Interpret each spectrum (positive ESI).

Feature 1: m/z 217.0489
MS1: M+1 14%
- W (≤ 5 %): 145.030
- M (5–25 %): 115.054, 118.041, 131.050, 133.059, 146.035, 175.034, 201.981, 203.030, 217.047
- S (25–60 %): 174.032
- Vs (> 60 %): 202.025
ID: Bergapten, C12H8O4, [M+H]+, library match (level 2). SMILES o1c(=O)ccc2c(OC)c3ccoc3cc12 The isomer methoxsalen (COc1c2occc2cc2ccc(=O)oc12) fits about as well. Class: Phenylpropanoids and polyketides / Coumarins and derivatives. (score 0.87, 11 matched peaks). It comes off at 0.5 min. Collision energy 20.

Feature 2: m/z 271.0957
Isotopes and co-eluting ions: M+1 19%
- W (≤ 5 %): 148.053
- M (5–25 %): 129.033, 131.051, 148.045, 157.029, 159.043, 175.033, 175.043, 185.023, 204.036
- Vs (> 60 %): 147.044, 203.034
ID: Composition C16H15O4+; not identified further. Class: Coumarins and derivatives. Estimated probability 1.00. It comes off at 0.5 min. Collision energy 20.

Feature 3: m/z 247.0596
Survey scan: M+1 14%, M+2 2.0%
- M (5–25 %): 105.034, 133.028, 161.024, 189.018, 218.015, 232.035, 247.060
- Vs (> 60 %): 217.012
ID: Putatively Isopimpinellin (C13H10O5, [M+H]+): COc1c2ccoc2c(OC)c2oc(=O)ccc12 Stereochemistry is not determined. Belongs to Coumarins and derivatives. It comes off at 0.4 min. Collision energy 20.

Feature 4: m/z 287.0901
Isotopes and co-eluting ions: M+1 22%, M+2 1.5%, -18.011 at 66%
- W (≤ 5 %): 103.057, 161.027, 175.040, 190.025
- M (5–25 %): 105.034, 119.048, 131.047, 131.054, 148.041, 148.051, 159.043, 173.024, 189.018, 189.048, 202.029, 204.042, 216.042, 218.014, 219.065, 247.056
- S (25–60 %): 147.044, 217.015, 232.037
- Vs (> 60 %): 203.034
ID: Composition C16H15O5+; not identified further. Class: Coumarins and derivatives. Estimated probability 0.99. It comes off at 0.4 min. Collision energy 20.
Ranked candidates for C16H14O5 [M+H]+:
- 10% Oxypeucedanin, CC1(C)OC1COc1c2ccoc2cc2oc(=O)ccc12
- 6% Pabulenol, C=C(C)C(O)COc1c2ccoc2cc2oc(=O)ccc12
- 5% Heraclenin, CC1(C)OC1COc1c2occc2cc2ccc(=O)oc12
- 79% none of these

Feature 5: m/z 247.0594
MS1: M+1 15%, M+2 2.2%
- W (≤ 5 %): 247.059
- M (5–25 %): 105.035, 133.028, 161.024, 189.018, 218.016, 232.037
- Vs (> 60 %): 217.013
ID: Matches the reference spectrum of Isopimpinellin. Formula C13H10O5, ion [M+H]+, structure COc1c2ccoc2c(OC)c2oc(=O)ccc12. Compound class: Phenylpropanoids and polyketides / Coumarins and derivatives. It comes off at 0.4 min. Collision energy 20.

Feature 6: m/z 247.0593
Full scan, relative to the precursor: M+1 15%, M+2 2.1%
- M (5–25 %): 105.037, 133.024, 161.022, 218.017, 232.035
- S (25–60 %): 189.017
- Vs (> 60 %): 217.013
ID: C13H10O5, seen as [M+H]+. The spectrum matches Isopimpinellin, COc1c2ccoc2c(OC)c2oc(=O)ccc12 (MSI level 2). Class: Phenylpropanoids and polyketides / Coumarins and derivatives. It comes off at 0.4 min. Collision energy 20.

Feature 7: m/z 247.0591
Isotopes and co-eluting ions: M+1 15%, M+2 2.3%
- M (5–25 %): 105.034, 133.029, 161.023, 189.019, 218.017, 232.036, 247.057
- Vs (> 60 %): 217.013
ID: Neutral formula C13H10O5 ([M+H]+); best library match Isopimpinellin, SMILES COc1c2ccoc2c(OC)c2oc(=O)ccc12. Compound class: Coumarins and derivatives. It comes off at 0.4 min. Collision energy 20.

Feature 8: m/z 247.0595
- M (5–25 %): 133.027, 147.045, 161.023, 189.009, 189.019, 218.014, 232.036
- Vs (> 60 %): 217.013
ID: Neutral formula C13H10O5 ([M+H]+); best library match Isopimpinellin, SMILES COc1c2ccoc2c(OC)c2oc(=O)ccc12. No standard was run, so an isomer is possible. Compound class: Phenylpropanoids and polyketides / Coumarins and derivatives. It comes off at 0.5 min. Collision energy 20.

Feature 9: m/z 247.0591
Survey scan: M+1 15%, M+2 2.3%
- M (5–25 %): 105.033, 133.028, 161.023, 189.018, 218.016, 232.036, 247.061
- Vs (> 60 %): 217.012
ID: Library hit: Isopimpinellin; C13H10O5; [M+H]+; COc1c2ccoc2c(OC)c2oc(=O)ccc12. Compound class: Phenylpropanoids and polyketides / Coumarins and derivatives. It comes off at 0.4 min. Collision energy 20.

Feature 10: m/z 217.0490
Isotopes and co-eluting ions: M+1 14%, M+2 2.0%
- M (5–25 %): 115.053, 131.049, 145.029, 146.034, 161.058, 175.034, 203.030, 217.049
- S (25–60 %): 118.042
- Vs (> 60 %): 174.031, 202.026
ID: Composition C12H9O4+; not identified further. Class: Coumarins and derivatives. Estimated probability 1.00. It comes off at 0.4 min. Collision energy 20.

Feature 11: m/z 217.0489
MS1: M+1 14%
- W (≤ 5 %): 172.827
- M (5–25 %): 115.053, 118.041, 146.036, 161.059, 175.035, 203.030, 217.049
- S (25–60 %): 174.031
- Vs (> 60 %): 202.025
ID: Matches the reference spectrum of Bergapten. Formula C12H8O4, ion [M+H]+, structure COc1c2ccoc2cc2oc(=O)ccc12. Alternative with the same formula: methoxsalen (COc1c2occc2cc2ccc(=O)oc12). Class: Phenylpropanoids and polyketides > Coumarins and derivatives. It comes off at 0.4 min. Collision energy 20.

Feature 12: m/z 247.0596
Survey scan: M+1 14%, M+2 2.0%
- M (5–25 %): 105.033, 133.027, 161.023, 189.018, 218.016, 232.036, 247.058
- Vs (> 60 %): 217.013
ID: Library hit: Isopimpinellin; C13H10O5; [M+H]+; COc1c2ccoc2c(OC)c2oc(=O)ccc12. Compound class: Phenylpropanoids and polyketides / Coumarins and derivatives. It comes off at 0.4 min. Collision energy 20.

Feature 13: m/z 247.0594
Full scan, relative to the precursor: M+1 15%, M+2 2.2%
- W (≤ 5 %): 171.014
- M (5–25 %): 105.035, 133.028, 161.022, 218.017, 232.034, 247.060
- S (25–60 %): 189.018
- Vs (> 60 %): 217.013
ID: Putatively Isopimpinellin (C13H10O5, [M+H]+): COc1c2ccoc2c(OC)c2oc(=O)ccc12. Belongs to Coumarins and derivatives. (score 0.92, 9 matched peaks). It comes off at 0.4 min. Collision energy 20.

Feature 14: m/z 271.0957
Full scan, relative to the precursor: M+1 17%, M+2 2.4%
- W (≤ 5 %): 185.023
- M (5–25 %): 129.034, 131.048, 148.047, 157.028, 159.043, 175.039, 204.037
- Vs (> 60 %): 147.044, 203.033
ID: Composition C16H15O4+; not identified further. Class: Coumarins and derivatives. Estimated probability 1.00. It comes off at 0.5 min. Collision energy 20.

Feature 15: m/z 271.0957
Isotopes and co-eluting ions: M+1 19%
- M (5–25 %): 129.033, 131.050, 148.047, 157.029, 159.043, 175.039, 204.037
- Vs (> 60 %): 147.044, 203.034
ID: Composition C16H15O4+; not identified further. Class: Coumarins and derivatives. Estimated probability 1.00. It comes off at 0.5 min. Collision energy 20.

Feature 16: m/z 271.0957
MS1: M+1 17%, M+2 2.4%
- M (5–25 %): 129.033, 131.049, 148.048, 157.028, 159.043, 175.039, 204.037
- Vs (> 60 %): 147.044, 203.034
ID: Composition C16H15O4+; not identified further. Class: Coumarins and derivatives. Estimated probability 1.00. It comes off at 0.5 min. Collision energy 20.

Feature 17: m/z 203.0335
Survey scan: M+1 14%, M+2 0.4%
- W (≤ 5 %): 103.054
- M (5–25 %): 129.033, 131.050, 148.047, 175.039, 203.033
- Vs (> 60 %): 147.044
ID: Composition C11H7O4+; not identified further. Class: Coumarins and derivatives. Estimated probability 1.00. It comes off at 0.5 min. Collision energy 20.

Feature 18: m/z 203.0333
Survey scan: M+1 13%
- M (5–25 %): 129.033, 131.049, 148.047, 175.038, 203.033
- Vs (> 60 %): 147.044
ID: Composition C11H7O4+; not identified further. Class: Coumarins and derivatives. Estimated probability 1.00. It comes off at 0.5 min. Collision energy 20.

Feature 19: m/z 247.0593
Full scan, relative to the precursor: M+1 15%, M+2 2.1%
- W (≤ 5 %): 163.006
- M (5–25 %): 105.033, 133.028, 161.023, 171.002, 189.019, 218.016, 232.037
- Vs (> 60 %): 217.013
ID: C13H10O5, seen as [M+H]+. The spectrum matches Isopimpinellin, c12ccc(=O)oc1c(OC)c1occc1c2OC (MSI level 2). (Coumarins and derivatives). It comes off at 0.5 min. Collision energy 20.

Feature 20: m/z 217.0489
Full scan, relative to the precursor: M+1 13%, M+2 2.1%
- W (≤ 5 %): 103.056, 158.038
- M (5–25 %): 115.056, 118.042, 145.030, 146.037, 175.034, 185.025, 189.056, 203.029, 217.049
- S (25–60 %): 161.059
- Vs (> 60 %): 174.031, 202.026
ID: Composition C12H9O4+; not identified further. Class: Coumarins and derivatives. Estimated probability 1.00. It comes off at 0.3 min. Collision energy 20.

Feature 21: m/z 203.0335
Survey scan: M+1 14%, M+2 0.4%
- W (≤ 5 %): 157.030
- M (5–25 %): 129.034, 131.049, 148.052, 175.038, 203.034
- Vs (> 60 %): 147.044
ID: Composition C11H7O4+; not identified further. Class: Coumarins and derivatives. Estimated probability 1.00. It comes off at 0.5 min. Collision energy 20.

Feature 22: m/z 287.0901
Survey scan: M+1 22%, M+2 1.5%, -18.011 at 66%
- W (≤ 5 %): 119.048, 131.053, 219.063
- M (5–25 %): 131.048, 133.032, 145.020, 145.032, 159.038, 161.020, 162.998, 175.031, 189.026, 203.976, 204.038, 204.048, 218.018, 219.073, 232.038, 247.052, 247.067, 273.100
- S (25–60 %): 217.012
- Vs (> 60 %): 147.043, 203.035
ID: Ion C16H15O5+, likely [M+H]+ of C16H14O5; structure open. Class: Coumarins and derivatives. Estimated probability 0.91. It comes off at 0.4 min. Collision energy 20.
Ranked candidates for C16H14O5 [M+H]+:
- 28% Oxypeucedanin, CC1(C)OC1COc1c2ccoc2cc2oc(=O)ccc12
- 10% Heraclenin, CC1(C)OC1COc1c2occc2cc2ccc(=O)oc12
- 62% none of these

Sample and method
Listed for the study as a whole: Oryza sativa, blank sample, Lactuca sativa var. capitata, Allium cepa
MS platform: Waters Xevo G2 Q-Tof
Sample metadata: tissue: leaf, stem; organism: Glehnia littoralis
Data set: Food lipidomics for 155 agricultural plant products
